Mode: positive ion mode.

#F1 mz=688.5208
(87.0438 m/z, 105) "C4H7O2+",
(89.0595 m/z, 1000) "C4H9O2+",
(131.0700 m/z, 32) "C6H11O3+",
(133.0857 m/z, 635) "C6H13O3+",
(175.0966 m/z, 20) "C8H15O4+",
(177.1120 m/z, 137) "C8H17O4+",
(221.1384 m/z, 36) "C10H21O5+",
(283.1755 m/z, 22) "C12H27O7+",
(459.2798 m/z, 23) "C20H43O11+",
(503.3049 m/z, 203) "C22H47O12+",
(688.5177 m/z, 34) "C34H74NO12+ precursor"
Call: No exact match. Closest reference: Polidocanol, CCCCCCCCCCCCOCCOCCOCCOCCOCCOCCOCCOCCOCCO ([M+NH4]+ 600.4681), shifted by +88.0524 (+C4H8O2). That gives C34H70O12 ([M+NH4]+). The scaffold is a hypothesis. It comes off at 12.8 min.

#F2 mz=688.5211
(87.0440 m/z, 98) "C4H7O2+",
(89.0597 m/z, 1000) "C4H9O2+",
(131.0703 m/z, 35) "C6H11O3+",
(133.0860 m/z, 627) "C6H13O3+",
(175.0968 m/z, 23) "C8H15O4+",
(177.1123 m/z, 131) "C8H17O4+",
(221.1388 m/z, 32) "C10H21O5+",
(283.1762 m/z, 23) "C12H27O7+",
(459.2809 m/z, 20) "C20H43O11+",
(503.3064 m/z, 233) "C22H47O12+",
(688.5236 m/z, 30) "C34H74NO12+ precursor"
Call: Level 3: related to the [M+NH4]+ ion of Polidocanol, CCCCCCCCCCCCOCCOCCOCCOCCOCCOCCOCCOCCOCCO, with +C4H8O2 (+88.0524 Da). Formula C34H70O12, [M+NH4]+. Treat the relationship as a lead only. It comes off at 12.6 min.

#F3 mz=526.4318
(87.0441 m/z, 33),
(89.0597 m/z, 1000),
(133.0860 m/z, 664),
(177.1123 m/z, 126),
(221.1385 m/z, 27),
(239.1491 m/z, 49) "C10H23O6+",
(283.1756 m/z, 49) "C12H27O7+",
(327.2013 m/z, 555) "C14H31O8+"
Call: Ion C27H60NO8+, likely [M+NH4]+ of C27H56O8; structure open. (p = 0.99). It comes off at 12.7 min.
Ranked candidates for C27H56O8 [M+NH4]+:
- CCCCCCCCCCCCCOCCOCCOCCOCCOCCOCCOCCO, p=19%
- CCCCCCCCCCCC(C)OCCOCCOCCOCCOCCOCCOCCO (in silico), p=10%
- other, p=71%

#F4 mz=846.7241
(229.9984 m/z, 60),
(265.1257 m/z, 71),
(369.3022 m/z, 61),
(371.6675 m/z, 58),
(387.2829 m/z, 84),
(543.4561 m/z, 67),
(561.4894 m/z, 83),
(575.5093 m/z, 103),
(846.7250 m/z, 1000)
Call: No confident match or formula. It comes off at 12.5 min.

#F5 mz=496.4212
(87.0440 m/z, 27),
(89.0597 m/z, 1000),
(133.0860 m/z, 585),
(177.1124 m/z, 129),
(195.1228 m/z, 56) "C8H19O5+",
(239.1494 m/z, 53) "C10H23O6+",
(283.1758 m/z, 664) "C12H27O7+"
Call: Ion C26H58NO7+, likely [M+NH4]+ of C26H54O7; structure open. (p = 0.92). It comes off at 12.7 min.
Ranked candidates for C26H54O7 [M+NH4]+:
- 3,6,9,12,15,18-Hexaoxadotriacontan-1-ol, CCCCCCCCCCCCCCOCCOCCOCCOCCOCCOCCO, p=30%
- CCCCCCCCCCCCC(C)OCCOCCOCCOCCOCCOCCO (in silico), p=7%
- other, p=63%

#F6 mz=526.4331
(87.0440 m/z, 32),
(89.0596 m/z, 1000),
(133.0858 m/z, 680),
(177.1122 m/z, 120),
(221.1384 m/z, 27),
(239.1491 m/z, 46) "C10H23O6+",
(283.1754 m/z, 45) "C12H27O7+",
(327.2012 m/z, 540) "C14H31O8+"
Call: Ion C27H60NO8+, likely [M+NH4]+ of C27H56O8; structure open. Likely class: Organooxygen compounds. (p = 0.99). It comes off at 12.6 min.
Ranked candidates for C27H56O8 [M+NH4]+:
- CCCCCCCCCCCCCOCCOCCOCCOCCOCCOCCOCCO, p=19%
- CCCCCCCCCCCC(C)OCCOCCOCCOCCOCCOCCOCCO (in silico), p=10%
- other, p=71%

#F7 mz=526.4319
(87.0440 m/z, 32),
(89.0597 m/z, 1000),
(133.0860 m/z, 676),
(177.1124 m/z, 123),
(221.1386 m/z, 26),
(239.1493 m/z, 46) "C10H23O6+",
(283.1758 m/z, 46) "C12H27O7+",
(327.2016 m/z, 561) "C14H31O8+"
Call: Ion C27H60NO8+, likely [M+NH4]+ of C27H56O8; structure open. Likely class: Organooxygen compounds. (p = 0.99). It comes off at 12.7 min.
Ranked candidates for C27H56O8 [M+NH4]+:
- CCCCCCCCCCCCCOCCOCCOCCOCCOCCOCCOCCO, p=19%
- CCCCCCCCCCCC(C)OCCOCCOCCOCCOCCOCCOCCO (in silico), p=10%
- other, p=71%

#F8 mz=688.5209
(87.0439 m/z, 97) "C4H7O2+",
(89.0596 m/z, 1000) "C4H9O2+",
(131.0704 m/z, 32) "C6H11O3+",
(133.0859 m/z, 649) "C6H13O3+",
(175.0965 m/z, 22) "C8H15O4+",
(177.1123 m/z, 139) "C8H17O4+",
(221.1387 m/z, 34) "C10H21O5+",
(283.1756 m/z, 21) "C12H27O7+",
(415.2549 m/z, 20) "C18H39O10+",
(459.2797 m/z, 26) "C20H43O11+",
(503.3061 m/z, 232) "C22H47O12+",
(688.5198 m/z, 36) "C34H74NO12+ precursor"
Call: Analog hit: Polidocanol | CCCCCCCCCCCCOCCOCCOCCOCCOCCOCCOCCOCCOCCO | [M+NH4]+ | delta +88.0524 | +C4H8O2. Formula C34H70O12, [M+NH4]+. The link is tentative. It comes off at 12.7 min.

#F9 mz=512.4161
(87.0440 m/z, 30),
(89.0596 m/z, 1000) "C4H9O2+",
(133.0859 m/z, 652) "C6H13O3+",
(177.1122 m/z, 105) "C8H17O4+",
(221.1384 m/z, 28),
(239.1490 m/z, 45) "C10H23O6+",
(283.1753 m/z, 46) "C12H27O7+",
(327.2012 m/z, 495) "C14H31O8+"
Call: Ion C26H58NO8+, likely [M+NH4]+ of C26H54O8; structure open. (p = 0.96). It comes off at 12.7 min.
Ranked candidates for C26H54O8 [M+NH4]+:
- Dodecylheptaglycol, CCCCCCCCCCCCOCCOCCOCCOCCOCCOCCOCCO, p=30%
- CCCCCCCCCCC(C)OCCOCCOCCOCCOCCOCCOCCO (in silico), p=5%
- other, p=65%

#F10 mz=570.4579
(87.0440 m/z, 52) "C4H7O2+",
(89.0596 m/z, 1000) "C4H9O2+",
(133.0859 m/z, 647) "C6H13O3+",
(177.1123 m/z, 150) "C8H17O4+",
(221.1387 m/z, 27),
(283.1756 m/z, 50) "C12H27O7+",
(327.2012 m/z, 45) "C14H31O8+",
(371.2278 m/z, 471) "C16H35O9+"
Call: Ion C29H64NO9+, likely [M+NH4]+ of C29H60O9; structure open. (p = 0.96). It comes off at 12.6 min.
Ranked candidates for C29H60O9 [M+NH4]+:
- CCCCCCCCCCCC(C)OCCOCCOCCOCCOCCOCCOCCOCCO, p=26%
- CCCCCCCCCCCCCOCCOCCOCCOCCOCCOCCOCCOCCO, p=14%
- CCCCCCCCCCC(CC)OCCOCCOCCOCCOCCOCCOCCOCCO (in silico), p=4%
- CCCCCCC(CCCCCC)OCCOCCOCCOCCOCCOCCOCCOCCO (in silico), p=3%
- other, p=53%

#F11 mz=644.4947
(87.0440 m/z, 80) "C4H7O2+",
(89.0596 m/z, 1000) "C4H9O2+",
(131.0704 m/z, 28),
(133.0859 m/z, 607) "C6H13O3+",
(177.1123 m/z, 131) "C8H17O4+",
(221.1388 m/z, 35),
(283.1758 m/z, 21),
(371.2281 m/z, 24),
(415.2547 m/z, 26),
(459.2803 m/z, 252) "C20H43O11+",
(644.4933 m/z, 22) "C32H70NO11+ precursor"
Call: Ion C32H70NO11+, likely [M+NH4]+ of C32H66O11; structure open. Likely class: Organooxygen compounds. (p = 0.90). It comes off at 12.6 min.
Ranked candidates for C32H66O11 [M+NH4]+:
- CCCCCCCCCCCCOCCOCCOCCOCCOCCOCCOCCOCCOCCOCCO, p=37%
- CC(C)CC(C)CC(CC(C)C)OCCOCCOCCOCCOCCOCCOCCOCCOCCOCCO, p=6%
- CCCCCCCCCCC(C)OCCOCCOCCOCCOCCOCCOCCOCCOCCOCCO (in silico), p=4%
- other, p=53%

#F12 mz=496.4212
(87.0440 m/z, 25),
(89.0596 m/z, 1000),
(133.0859 m/z, 574),
(177.1122 m/z, 117),
(195.1226 m/z, 54) "C8H19O5+",
(239.1489 m/z, 51) "C10H23O6+",
(283.1752 m/z, 637) "C12H27O7+"
Call: Ion C26H58NO7+, likely [M+NH4]+ of C26H54O7; structure open. Likely class: Organooxygen compounds. (p = 0.92). It comes off at 12.7 min.
Ranked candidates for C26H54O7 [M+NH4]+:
- 3,6,9,12,15,18-Hexaoxadotriacontan-1-ol, CCCCCCCCCCCCCCOCCOCCOCCOCCOCCOCCO, p=30%
- CCCCCCCCCCCCC(C)OCCOCCOCCOCCOCCOCCO (in silico), p=7%
- other, p=63%

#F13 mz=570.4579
(87.0439 m/z, 46) "C4H7O2+",
(89.0596 m/z, 1000) "C4H9O2+",
(133.0858 m/z, 633) "C6H13O3+",
(177.1122 m/z, 140) "C8H17O4+",
(221.1384 m/z, 29),
(239.1490 m/z, 20),
(283.1754 m/z, 42) "C12H27O7+",
(327.2010 m/z, 39),
(371.2275 m/z, 459) "C16H35O9+"
Call: Ion C29H64NO9+, likely [M+NH4]+ of C29H60O9; structure open. (p = 0.96). It comes off at 12.7 min.
Ranked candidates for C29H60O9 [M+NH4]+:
- CCCCCCCCCCCC(C)OCCOCCOCCOCCOCCOCCOCCOCCO, p=26%
- CCCCCCCCCCCCCOCCOCCOCCOCCOCCOCCOCCOCCO, p=14%
- CCCCCCCCCCC(CC)OCCOCCOCCOCCOCCOCCOCCOCCO (in silico), p=4%
- CCCCCCC(CCCCCC)OCCOCCOCCOCCOCCOCCOCCOCCO (in silico), p=3%
- other, p=53%

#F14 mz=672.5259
(87.0439 m/z, 92) "C4H7O2+",
(89.0596 m/z, 1000) "C4H9O2+",
(90.0630 m/z, 125),
(131.0703 m/z, 28),
(133.0860 m/z, 549) "C6H13O3+",
(134.0894 m/z, 120),
(177.1125 m/z, 110) "C8H17O4+",
(178.1157 m/z, 33),
(221.1394 m/z, 23),
(416.2595 m/z, 22),
(459.2823 m/z, 119),
(460.2858 m/z, 177)
Call: Ion C34H74NO11+, likely [M+NH4]+ of C34H70O11; structure open. Likely class: Organooxygen compounds. (p = 0.91). It comes off at 12.6 min.
Ranked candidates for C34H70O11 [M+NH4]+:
- CCCCCCCCCCCCCCOCCOCCOCCOCCOCCOCCOCCOCCOCCOCCO, p=28%
- CCCCCCCCCCCCC(C)OCCOCCOCCOCCOCCOCCOCCOCCOCCOCCO (in silico), p=5%
- other, p=67%

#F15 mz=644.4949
(87.0440 m/z, 77) "C4H7O2+",
(89.0597 m/z, 1000) "C4H9O2+",
(131.0704 m/z, 25) "C6H11O3+",
(133.0860 m/z, 625) "C6H13O3+",
(177.1124 m/z, 142) "C8H17O4+",
(221.1388 m/z, 36) "C10H21O5+",
(283.1759 m/z, 23) "C12H27O7+",
(371.2286 m/z, 21) "C16H35O9+",
(415.2551 m/z, 27) "C18H39O10+",
(459.2803 m/z, 259) "C20H43O11+"
Call: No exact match. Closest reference: Polidocanol, CCCCCCCCCCCCOCCOCCOCCOCCOCCOCCOCCOCCOCCO ([M+NH4]+ 600.4681), shifted by +44.0262 (+C2H4O). So [M+NH4]+ of C32H66O11. The link is tentative. It comes off at 12.7 min.

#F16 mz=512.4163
(87.0440 m/z, 31),
(89.0596 m/z, 1000) "C4H9O2+",
(133.0859 m/z, 649) "C6H13O3+",
(177.1123 m/z, 116) "C8H17O4+",
(221.1385 m/z, 31),
(239.1492 m/z, 44) "C10H23O6+",
(283.1758 m/z, 50) "C12H27O7+",
(327.2014 m/z, 493) "C14H31O8+"
Call: Ion C26H58NO8+, likely [M+NH4]+ of C26H54O8; structure open. (p = 0.96). It comes off at 12.7 min.
Ranked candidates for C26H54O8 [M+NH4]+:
- Dodecylheptaglycol, CCCCCCCCCCCCOCCOCCOCCOCCOCCOCCOCCO, p=30%
- CCCCCCCCCCC(C)OCCOCCOCCOCCOCCOCCOCCO (in silico), p=5%
- other, p=65%

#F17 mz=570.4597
(87.0440 m/z, 45) "C4H7O2+",
(89.0596 m/z, 1000) "C4H9O2+",
(133.0859 m/z, 653) "C6H13O3+",
(177.1123 m/z, 140) "C8H17O4+",
(221.1386 m/z, 27),
(239.1490 m/z, 20),
(283.1754 m/z, 48) "C12H27O7+",
(327.2017 m/z, 38),
(371.2278 m/z, 437) "C16H35O9+"
Call: Ion C29H64NO9+, likely [M+NH4]+ of C29H60O9; structure open. (p = 0.96). It comes off at 12.6 min.
Ranked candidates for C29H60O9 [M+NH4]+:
- CCCCCCCCCCCC(C)OCCOCCOCCOCCOCCOCCOCCOCCO, p=26%
- CCCCCCCCCCCCCOCCOCCOCCOCCOCCOCCOCCOCCO, p=14%
- CCCCCCCCCCC(CC)OCCOCCOCCOCCOCCOCCOCCOCCO (in silico), p=4%
- CCCCCCC(CCCCCC)OCCOCCOCCOCCOCCOCCOCCOCCO (in silico), p=3%
- other, p=53%

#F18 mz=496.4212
(87.0440 m/z, 21),
(89.0597 m/z, 1000),
(133.0860 m/z, 584),
(177.1123 m/z, 123),
(195.1228 m/z, 51) "C8H19O5+",
(239.1492 m/z, 50) "C10H23O6+",
(283.1755 m/z, 678) "C12H27O7+"
Call: Ion C26H58NO7+, likely [M+NH4]+ of C26H54O7; structure open. Likely class: Organooxygen compounds. (p = 0.92). It comes off at 12.6 min.
Ranked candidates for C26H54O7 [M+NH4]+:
- 3,6,9,12,15,18-Hexaoxadotriacontan-1-ol, CCCCCCCCCCCCCCOCCOCCOCCOCCOCCOCCO, p=30%
- CCCCCCCCCCCCC(C)OCCOCCOCCOCCOCCOCCO (in silico), p=7%
- other, p=63%

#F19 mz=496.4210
(87.0440 m/z, 23),
(89.0597 m/z, 1000),
(133.0860 m/z, 567),
(177.1123 m/z, 119),
(195.1228 m/z, 55) "C8H19O5+",
(239.1492 m/z, 49) "C10H23O6+",
(283.1755 m/z, 639) "C12H27O7+"
Call: Ion C26H58NO7+, likely [M+NH4]+ of C26H54O7; structure open. (p = 0.92). It comes off at 12.5 min.
Ranked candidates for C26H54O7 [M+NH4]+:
- 3,6,9,12,15,18-Hexaoxadotriacontan-1-ol, CCCCCCCCCCCCCCOCCOCCOCCOCCOCCOCCO, p=30%
- CCCCCCCCCCCCC(C)OCCOCCOCCOCCOCCOCCO (in silico), p=7%
- other, p=63%

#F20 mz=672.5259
(87.0440 m/z, 91) "C4H7O2+",
(89.0596 m/z, 1000) "C4H9O2+",
(131.0703 m/z, 26),
(133.0859 m/z, 639) "C6H13O3+",
(177.1122 m/z, 143) "C8H17O4+",
(221.1385 m/z, 41) "C10H21O5+",
(283.1755 m/z, 25),
(371.2277 m/z, 24),
(415.2543 m/z, 27),
(459.2797 m/z, 303) "C20H43O11+",
(672.5234 m/z, 27) "C34H74NO11+ precursor"
Call: Ion C34H74NO11+, likely [M+NH4]+ of C34H70O11; structure open. (p = 0.93). It comes off at 12.7 min.
Ranked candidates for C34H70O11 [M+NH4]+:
- CCCCCCCCCCCCCCOCCOCCOCCOCCOCCOCCOCCOCCOCCOCCO, p=28%
- CCCCCCCCCCCCC(C)OCCOCCOCCOCCOCCOCCOCCOCCOCCOCCO (in silico), p=5%
- other, p=67%

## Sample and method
Source: Burkholderia
MS platform: Orbitrap ID-X
Preparation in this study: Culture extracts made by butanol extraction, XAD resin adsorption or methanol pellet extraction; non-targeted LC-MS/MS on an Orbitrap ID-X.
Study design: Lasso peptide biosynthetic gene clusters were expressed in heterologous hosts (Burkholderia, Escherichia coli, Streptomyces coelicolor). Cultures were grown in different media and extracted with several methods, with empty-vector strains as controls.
Medium: 2S4G
Extract: butanol
Method: Orbitrap ID-X LC-MS/MS
Study: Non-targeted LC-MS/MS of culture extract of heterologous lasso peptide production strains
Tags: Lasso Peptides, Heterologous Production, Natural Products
